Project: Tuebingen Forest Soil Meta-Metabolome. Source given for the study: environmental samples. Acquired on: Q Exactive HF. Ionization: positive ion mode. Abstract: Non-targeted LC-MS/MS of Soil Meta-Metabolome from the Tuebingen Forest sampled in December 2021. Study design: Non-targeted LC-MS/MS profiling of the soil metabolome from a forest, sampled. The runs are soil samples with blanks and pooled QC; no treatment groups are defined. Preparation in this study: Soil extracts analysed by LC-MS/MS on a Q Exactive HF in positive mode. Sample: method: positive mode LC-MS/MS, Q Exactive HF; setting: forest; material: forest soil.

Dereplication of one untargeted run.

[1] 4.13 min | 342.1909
167.1066	100	C10H15O2+
74.0970	85
107.0859	40	C8H11+
307.1542	21	C17H23O5+ (H2O + NH3 lost)
85.0653	20	C5H9O+
217.1598	14	C15H21O+
263.1655	13	C16H23O3+ (CH5NO3 lost)
168.1099	13
261.1492	12	C16H21O3+ (CH7NO3 lost)
279.1574	10
203.1056	8
57.0705	8	C4H9+
121.1016	6
149.0958	5	C10H13O+
285.1840	5
81.0704	5	C6H9+
199.1475	5	C15H19+
225.1263	5
ID: Ion formula C17H28NO6+; adduct and structure open. (p = 0.97)

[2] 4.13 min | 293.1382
153.0911	100	C9H13O2+
107.0859	50	C8H11+
135.0805	44	C9H11O+
125.0960	16	C8H13O+
109.1014	16	C8H13+
154.0944	14
231.1381	11	C15H19O2+ (CH2O3 lost)
229.1221	10	C15H17O2+ (CH2O2 + H2O lost)
159.1165	10
81.0704	10	C6H9+
187.1114	9	C13H15O+
74.0969	8
247.1329	7	C15H19O3+ (CH2O2 lost)
203.1430	7	C14H19O+ (C2H2O4 lost)
121.1012	7
108.0890	7
105.0703	7	C8H9+
201.1272	7	C14H17O+ (C2H4O4 lost)
ID: Ion formula probably C16H21O5+. (p = 0.80)

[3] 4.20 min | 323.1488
217.1223	100	C14H17O2+
74.0970	80
263.1278	76	C15H19O4+ (C2H4O2 lost)
231.1380	65	C15H19O2+ (C2H4O4 lost)
167.1066	54	C10H15O2+
323.1501	53	precursor
261.1483	26	C16H21O3+ (CH2O3 lost)
107.0857	25	C8H11+
277.1436	22	C16H21O4+ (CH2O2 lost)
133.1013	21
121.1009	21
171.1166	21	C13H15+
218.1255	17
185.1319	16	C14H17+
199.1111	15	C14H15O+
264.1295	15
159.1160	15
105.0699	15	C8H9+
ID: C17H23O6+; most likely C17H22O6 as [M+H]+. No structure assigned. (p = 0.93)
